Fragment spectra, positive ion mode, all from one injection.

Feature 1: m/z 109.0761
40.0195	7
41.0399	5
43.0408	6
52.0177	12	C3H2N+
67.0298	100	C3H3N2+
69.0575	14
80.0481	3
81.0326	17
82.0648	34	C5H8N+
91.0540	4
107.0576	5
109.0757	48	C6H9N2+ precursor
Interpretation: Likely formula C6H8N2 ([M+H]+, ion C6H9N2+). Elutes at 2.1 min.
Candidates for C6H8N2 [M+H]+, with the chance of each: 2-propylpropanedinitrile, CCCC(C#N)C#N, p=24% | 2-(3,4-dihydro-2H-pyrrol-5-yl)acetonitrile, N#CCC1=NCCC1, p=18% | 2-[[(E)-but-2-enylidene]amino]acetonitrile, CC=CC=NCC#N, p=8% | 2-propan-2-ylpropanedinitrile, CC(C)C(C#N)C#N, p=5% | Adiponitrile, N#CCCCCC#N, p=4% | something else, p=41%

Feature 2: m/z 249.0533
58.9944	30	C2H3S+
85.0083	16
85.0272	12	C4H5O2+
86.0950	8	C5H12N+
86.9902	10	C3H3OS+
100.0222	100	C4H6NS+
101.0206	3
102.9954	5	C2H3N2OS+
103.0375	11	C4H7O3+
116.0149	47	C4H6NOS+
117.0393	3
120.9680	7
128.0111	4
142.9984	10
144.0115	23	C5H6NO2S+
144.9877	8	C3HN2O5+
146.0279	44
157.0433	9	C6H9N2OS+
158.0259	11	C6H8NO2S+
162.0215	31	C5H8NO3S+
165.1408	5
203.0469	76	C7H11N2O3S+
Interpretation: Likely formula C8H12N2O5S ([M+H]+, ion C8H13N2O5S+). Likely class: Carboxylic acids and derivatives. Elutes at 1.9 min.
Candidates for C8H12N2O5S [M+H]+, with the chance of each: CC1(C(=O)O)NC(C(=O)NCC(=O)O)CS1 (in silico), p=17% | O=C(O)CNC(=O)C1CSCC(C(=O)O)N1 (in silico), p=3% | something else, p=80%

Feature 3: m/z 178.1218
56.9643	8
57.9356	12
58.0660	28
91.0533	87	C7H7+
102.9274	7
119.0490	100	C8H7O+
132.0741	3
134.0351	2
178.1231	12	C11H16NO+ precursor
Interpretation: Ion formula C11H16NO+; adduct and structure open. Elutes at 2.7 min.

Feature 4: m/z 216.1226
43.0178	9	C2H3O+
45.0347	6
55.0172	10	C3H3O+
55.0551	11	C4H7+
57.0339	16	C3H5O+
57.0697	7	C4H9+
68.0485	6	C4H6N+
69.0324	6	C4H5O+
70.0659	7	C4H8N+
72.0811	35	C4H10N+
84.0810	100	C5H10N+
86.0959	20	C5H12N+
96.0790	8	C6H10N+
97.0282	10	C5H5O2+
112.0740	14	C6H10NO+
114.0903	27	C6H12NO+
124.0760	6	C7H10NO+
126.0927	10
156.1015	7	C8H14NO2+
184.8476	7
198.1107	9	C10H16NO3+
216.1212	31	C10H18NO4+ precursor
Interpretation: Ion formula C10H18NO4+; adduct and structure open. Elutes at 1.3 min.

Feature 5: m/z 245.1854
43.0184	27	C2H3O+
56.9666	5
58.0656	26	C3H8N+
72.0816	7	C4H10N+
82.0295	27	C4H4NO+
82.0645	8	C5H8N+
84.0446	22	C4H6NO+
84.0807	100	C5H10N+
92.0508	8
111.0539	5	C5H7N2O+
120.0409	5
125.0356	14
130.0853	68	C6H12NO2+
142.1219	31	C8H16NO+
147.1120	10	C6H15N2O2+
148.0412	6
155.0445	23
163.0489	6
167.0431	7
187.1431	96	C9H19N2O2+
188.1423	6
191.0451	17
Interpretation: Likely formula C12H24N2O3 ([M+H]+, ion C12H25N2O3+). Likely class: Carboxylic acids and derivatives. Elutes at 1.1 min.
Candidates for C12H24N2O3 [M+H]+, with the chance of each: CC(=O)CC(C)(C)NCCCCC(N)C(=O)O (in silico), p=13% | something else, p=87%

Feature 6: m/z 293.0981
56.0492	4	C3H6N+
60.0432	5	C2H6NO+
74.0590	5	C3H8NO+
86.0590	7	C4H8NO+
88.0383	15	C3H6NO2+
102.0534	3	C4H8NO2+
114.0531	6	C5H8NO2+
132.0637	100	C5H10NO3+
160.0589	92	C6H10NO4+
247.0890	3
Interpretation: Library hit: EDTA; C10H16N2O8; [M+H]+; O=C(O)CN(CCN(CC(=O)O)CC(=O)O)CC(=O)O. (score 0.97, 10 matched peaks). Elutes at 1.9 min.

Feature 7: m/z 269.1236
55.0175	2
55.0545	8
72.0455	15
80.9419	5
95.0588	4	C5H7N2+
110.0709	100	C5H8N3+ histidine immonium
111.9666	2
114.0516	3
151.0523	4
156.0769	55
164.0828	10
169.9756	4
179.9477	4
192.0729	4
211.0867	4
227.1182	2
252.0279	6
Interpretation: Neutral formula C11H16N4O4 ([M+H]+); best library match N-Acetyl-L-carnosine, SMILES CC(=O)NCCC(=O)NC(Cc1cnc[nH]1)C(=O)O. Class: Organic acids and derivatives / Peptidomimetics. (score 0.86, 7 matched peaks). Elutes at 1.2 min.

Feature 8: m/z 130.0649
51.0233	1	C4H3+
56.9425	2
77.0387	17	C6H5+
102.0456	1
103.0541	24	C8H7+
128.0495	5
130.0652	100	C9H8N+ precursor
Interpretation: Ion formula C9H8N+; adduct and structure open. May be an in-source fragment. Elutes at 3.8 min.

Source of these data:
Sample origin: Homo sapiens
MS platform: 6545 Q-TOF LC/MS
Method: reversed-phase LC
Dose: 5 uL injection
Data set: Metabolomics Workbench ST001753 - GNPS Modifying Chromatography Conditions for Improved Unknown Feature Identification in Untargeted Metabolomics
